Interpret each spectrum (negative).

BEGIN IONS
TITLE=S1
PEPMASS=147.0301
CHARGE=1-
57.0345 233 C3H5O- (C2H2O4 lost)
59.0138 100 C2H3O2- acetate or sugar cross-ring ion
61.9883 50
85.0300 938 C4H5O2- (CH2O3 lost)
87.0091 999 C3H3O3- (C2H4O2 lost)
101.0247 116 C4H5O3- (CH2O2 lost)
103.0402 197 C4H7O3- (CO2 lost)
129.0197 609 C5H5O4- (H2O lost)
147.0303 773 C5H7O5- (precursor)
END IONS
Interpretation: [M-H]-, C5H8O5, CC(O)(CC(=O)O)C(=O)O, Citramalic acid [level 2]. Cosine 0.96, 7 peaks. RT = 12.5 min CE 40.

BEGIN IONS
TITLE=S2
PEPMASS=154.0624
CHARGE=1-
59.0138 999 C2H3O2- (C4H5N3 lost)
72.0094 47 C2H2NO2- (C4H6N2 lost)
73.0297 54 C3H5O2- (C3H3N3 lost)
80.0382 32
81.0463 75 C4H5N2- (C2H3NO2 lost)
93.0460 397 C5H5N2- (CH3NO2 lost)
108.0571 53 C5H6N3- (CH2O2 lost)
109.0411 34
110.0728 123 C5H8N3- (CO2 lost)
136.0521 47 C6H6N3O- (H2O lost)
137.0361 274 C6H5N2O2- (NH3 lost)
154.0626 851 C6H8N3O2- (precursor)
END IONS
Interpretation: Ion formula C6H8N3O2-; adduct and structure open. RT = 10.6 min CE 40.

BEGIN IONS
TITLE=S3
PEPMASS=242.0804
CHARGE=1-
78.9594 999 O3P-
127.0512 44
145.0621 172
152.9962 267 C3H6O5P- (C4H11NO lost)
168.0436 735 C4H11NO4P- (C3H6O2 lost)
171.0066 46 C3H8O6P- (C4H9N lost)
242.0805 229 C7H17NO6P- (precursor)
END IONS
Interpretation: Ion formula C7H17NO6P-; adduct and structure open. RT = 10.4 min CE 40.

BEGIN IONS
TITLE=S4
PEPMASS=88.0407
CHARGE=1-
54.0497 5
59.0138 10 C2H3O2- (CH3N lost)
71.0139 7 C3H3O2- (NH3 lost)
88.0408 999 C3H6NO2- (precursor)
END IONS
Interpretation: Ion formula C3H6NO2-; adduct and structure open. RT = 10.6 min CE 40.

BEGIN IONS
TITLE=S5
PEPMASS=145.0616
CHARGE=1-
102.0562 999 C4H8NO2- (HNCO lost)
128.0356 506 C5H6NO3- (NH3 lost)
END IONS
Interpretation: Ion formula C5H9N2O3-; adduct and structure open. Likely class: Carboxylic acids and derivatives. RT = 11.1 min CE 40.

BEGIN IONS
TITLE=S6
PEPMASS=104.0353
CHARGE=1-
72.0093 802 C2H2NO2- (CH4O lost)
74.0250 999 C2H4NO2- (CH2O lost)
104.0355 749 C3H6NO3- (precursor)
END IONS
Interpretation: C3H6NO3-; most likely C3H7NO3 as [M-H]-. No structure assigned. RT = 10.7 min CE 40.
Chance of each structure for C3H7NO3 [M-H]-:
  SERINE, NC(CO)C(=O)O (0.48)
  2,3-dihydroxypropanamide, NC(=O)C(O)CO (0.14)
  something else (0.38)

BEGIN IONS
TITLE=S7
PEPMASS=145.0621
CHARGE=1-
58.0298 75 C2H4NO- (C3H5NO2 lost)
72.0095 40 C2H2NO2- (C3H7NO lost)
74.0251 138 C2H4NO2- (C3H5NO lost)
75.9781 34
82.0303 46
84.0460 234 C4H6NO- (CH3NO2 lost)
86.0252 39
97.0411 53
101.0721 156 C4H9N2O- (CO2 lost)
107.0256 58
109.0408 375 C5H5N2O- (2 H2O lost)
125.0360 119
127.0517 999 C5H7N2O2- (H2O lost)
128.0356 397 C5H6NO3- (NH3 lost)
145.0621 802 C5H9N2O3- (precursor)
END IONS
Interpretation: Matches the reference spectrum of Glutamine. Formula C5H10N2O3, ion [M-H]-, structure N=C(O)CCC(N)C(=O)O. Ambiguous: Ala-gly (CC(N)C(=O)NCC(=O)O) fits too. Compound class: Carboxylic acids and derivatives. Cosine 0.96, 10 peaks. RT = 10.4 min CE 40.

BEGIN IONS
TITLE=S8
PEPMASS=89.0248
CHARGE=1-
59.0137 37 C2H3O2- (CH2O lost)
66.8882 13
71.0142 37 C3H3O2- (H2O lost)
89.0248 999 C3H5O3- (precursor)
END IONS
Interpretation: C3H5O3-; most likely C3H6O3 as [M-H]-. No structure assigned. RT = 11.0 min CE 40.
Chance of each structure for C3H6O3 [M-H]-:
  Glyceraldehyde, O=CC(O)CO (0.34)
  3-(hydroxymethyl)oxiran-2-ol, OCC1OC1O (0.12)
  2-(hydroxymethyl)oxiran-2-ol, OCC1(O)CO1 (0.12)
  something else (0.42)

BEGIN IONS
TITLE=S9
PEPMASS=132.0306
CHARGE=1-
71.0140 111 C3H3O2- (CH3NO2 lost)
88.0408 999 C3H6NO2- (CO2 lost)
114.0201 90 C4H4NO3- (H2O lost)
115.0040 259 C4H3O4- (NH3 lost)
132.0305 520 C4H6NO4- (precursor)
END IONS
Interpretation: [M-H]- of C4H7NO4: Aspartic acid, NC(CC(=O)O)C(=O)O. Likely class: Carboxylic acids and derivatives. RT = 11.4 min CE 40.
Chance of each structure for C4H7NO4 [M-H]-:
  Aspartic acid, NC(CC(=O)O)C(=O)O (0.97)
  something else (0.03)

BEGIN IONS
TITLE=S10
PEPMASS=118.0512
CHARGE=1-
59.0138 999 C2H3O2- (C2H5NO lost)
60.9751 46
72.0094 155 C2H2NO2- (C2H6O lost)
73.0298 66 C3H5O2- (CH3NO lost)
74.0250 208 C2H4NO2- (C2H4O lost)
76.9704 922
94.9808 174
101.0064 154
118.0512 101 C4H8NO3- (precursor)
END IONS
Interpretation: C4H8NO3-; most likely C4H9NO3 as [M-H]-. No structure assigned. RT = 11.5 min CE 40.
Chance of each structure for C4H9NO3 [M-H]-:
  .gamma.-Amino-.beta.-hydroxybutyric acid, NCC(O)CC(=O)O (0.38)
  threonine, CC(O)C(N)C(=O)O (0.11)
  N-ethoxy-N-hydroxyacetamide, CCON(O)C(C)=O (0.05)
  N-hydroxy-N-(2-hydroxyethyl)acetamide, CC(=O)N(O)CCO (0.03)
  something else (0.43)

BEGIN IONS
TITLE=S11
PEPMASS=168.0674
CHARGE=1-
63.0005 141
87.0092 689 C3H3O3- (C5H7N lost)
108.0457 247 C6H6NO- (C2H4O2 lost)
110.9459 168
122.0615 723 C7H8NO- (CH2O2 lost)
125.9231 260
138.0563 285 C7H8NO2- (CH2O lost)
150.0559 999 C8H8NO2- (H2O lost)
157.9305 212
166.0507 186
168.0680 253 C8H10NO3- (precursor)
END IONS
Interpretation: Ion formula C8H10NO3-; adduct and structure open. RT = 10.3 min CE 40.

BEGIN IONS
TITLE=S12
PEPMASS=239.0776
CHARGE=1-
51.0447 50
52.9688 50
59.0138 999 C2H3O2-
60.0169 78
61.0180 239
87.0089 83 C3H3O3-
89.0133 117
114.9204 90
139.8364 57
141.9081 53
161.0461 66 C6H9O5- (C2H6O3 lost)
163.0509 127
179.0566 111 C6H11O6- (C2H4O2 lost)
181.0613 447
226.1167 58
END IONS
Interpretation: Ion formula C8H15O8-; adduct and structure open. RT = 11.3 min CE 40.
Chance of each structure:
  myo-Inositol, OC1C(O)C(O)C(O)C(O)C1O as [M+CH3COO]- (0.38)
  [(2R,3S,4R,5R)-1,2,3,4,5,6-hexahydroxyhexyl] acetate, CC(=O)OC(O)C(O)C(O)C(O)C(O)CO as [M-H]- (0.04)
  something else (0.58)

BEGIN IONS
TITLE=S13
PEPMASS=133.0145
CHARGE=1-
71.0141 369 C3H3O2- (CH2O3 lost)
72.0175 33
72.9933 55 C2HO3- (C2H4O2 lost)
88.0409 134
89.0247 58 C3H5O3- (CO2 lost)
89.0442 366
115.0039 999 C4H3O4- (H2O lost)
116.0072 146
133.0146 360 C4H5O5- (precursor)
END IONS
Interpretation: Ion formula C4H5O5-; adduct and structure open. RT = 11.4 min CE 40.

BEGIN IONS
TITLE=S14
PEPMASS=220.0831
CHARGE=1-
59.0138 999 C2H3O2-
71.0139 83 C3H3O2-
89.0247 175 C3H5O3-
100.0405 533 C4H6NO2-
101.0244 132 C4H5O3-
119.0350 37 C4H7O4-
178.9851 36
END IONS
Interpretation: N-acetylglucosamine, C8H15NO6, [M-H]-, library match (level 2). SMILES OC1C(CO)OC(O)C(N=C(C)O)C1O The spectrum does not separate it from N-Acetyl-D-Mannosamine (CC(=O)NC(C=O)C(O)C(O)C(O)CO). Class: Organic oxygen compounds > Organooxygen compounds. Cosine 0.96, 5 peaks. RT = 10.1 min CE 40.

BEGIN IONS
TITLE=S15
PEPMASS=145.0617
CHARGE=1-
57.0347 57 C3H5O- (C2H4N2O2 lost)
59.0138 113 C2H3O2- (C3H6N2O lost)
61.9883 63
74.0250 190 C2H4NO2- (C3H5NO lost)
76.9704 52
82.0300 70 C4H4NO- (CH5NO2 lost)
83.0507 200
84.0461 151 C4H6NO- (CH3NO2 lost)
87.0091 707 C3H3O3- (C2H6N2 lost)
87.0459 65 C4H7O2- (CH2N2O lost)
99.0817 92
101.0610 66
101.0722 117 C4H9N2O- (CO2 lost)
102.0562 999 C4H8NO2- (HNCO lost)
109.0409 275 C5H5N2O- (2 H2O lost)
125.0361 139
127.0414 100
127.0516 562 C5H7N2O2- (H2O lost)
128.0356 821 C5H6NO3- (NH3 lost)
130.0925 58
140.9798 53
145.0623 381 C5H9N2O3- (precursor)
END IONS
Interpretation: Ion formula C5H9N2O3-; adduct and structure open. Likely class: Carboxylic acids and derivatives. RT = 11.5 min CE 40.

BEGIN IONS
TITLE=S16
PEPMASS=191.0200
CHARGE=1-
57.0345 56 C3H5O-
59.0138 123
85.0300 343 C4H5O2-
87.0091 504 C3H3O3-
111.0089 999 C5H3O3- (CH4O4 lost)
129.0196 93 C5H5O4- (CH2O3 lost)
147.0092 38
191.0197 66 C6H7O7- (precursor)
END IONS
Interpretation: Putatively Citric acid (C6H8O7, [M-H]-): O=C(O)CC(O)(CC(=O)O)C(=O)O Isomers are not excluded. RT = 12.6 min CE 40.

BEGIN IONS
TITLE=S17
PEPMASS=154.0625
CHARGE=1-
59.0138 999 C2H3O2- (C4H5N3 lost)
93.0460 69 C5H5N2- (CH3NO2 lost)
137.0361 63 C6H5N2O2- (NH3 lost)
154.0626 138 C6H8N3O2- (precursor)
END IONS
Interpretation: Ion formula C6H8N3O2-; adduct and structure open. Likely class: Carboxylic acids and derivatives. RT = 11.8 min CE 40.

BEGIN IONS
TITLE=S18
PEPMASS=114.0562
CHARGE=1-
66.0980 13
71.0504 48 C4H7O- (HNCO lost)
72.0786 15
78.9048 16
86.0255 23 C3H4NO2- (C2H4 lost)
97.0295 16 C5H5O2- (NH3 lost)
104.8938 15
114.0563 999 C5H8NO2- (precursor)
END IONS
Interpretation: C5H8NO2-; most likely C5H9NO2 as [M-H]-. No structure assigned. RT = 12.1 min CE 40.
Chance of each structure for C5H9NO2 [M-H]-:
  Allylglycine, C=CCC(N)C(=O)O (0.12)
  something else (0.88)

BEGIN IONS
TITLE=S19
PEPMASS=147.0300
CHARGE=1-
57.0344 122 C3H5O- (C2H2O4 lost)
58.9807 41
72.0449 50
85.0298 430 C4H5O2- (CH2O3 lost)
87.0090 81 C3H3O3- (C2H4O2 lost)
89.0245 89 C3H5O3- (C2H2O2 lost)
101.0246 204 C4H5O3- (CH2O2 lost)
103.0401 228 C4H7O3- (CO2 lost)
129.0197 999 C5H5O4- (H2O lost)
147.0303 206 C5H7O5- (precursor)
END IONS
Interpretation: Ion formula C5H7O5-; adduct and structure open. Likely class: Hydroxy acids and derivatives. RT = 10.9 min CE 40.

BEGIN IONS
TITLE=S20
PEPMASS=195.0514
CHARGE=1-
59.0138 882 C2H3O2-
61.0704 53
71.0140 88 C3H3O2-
75.0090 999 C2H3O3-
85.0301 58 C4H5O2-
87.0091 144 C3H3O3-
89.0247 103 C3H5O3-
99.0088 253 C4H3O3- (C2H8O4 lost)
107.9725 74
111.0092 62
129.0195 353 C5H5O4- (CH6O3 lost)
159.0300 122 C6H7O5- (2 H2O lost)
193.0390 61
195.0520 371 C6H11O7- (precursor)
END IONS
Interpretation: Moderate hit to Gluconic acid, O=C(O)C(O)C(O)C(O)C(O)CO; C6H12O7 as [M-H]-. The formula is firmer than the structure. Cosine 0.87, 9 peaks. RT = 10.6 min CE 40.

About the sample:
Sample origin: Mus musculus
Instrument: Thermo Q Exactive Plus Orbitrap
Material: bone marrow-derived macrophages
Treatment: untreated
Genotype: wild type
Run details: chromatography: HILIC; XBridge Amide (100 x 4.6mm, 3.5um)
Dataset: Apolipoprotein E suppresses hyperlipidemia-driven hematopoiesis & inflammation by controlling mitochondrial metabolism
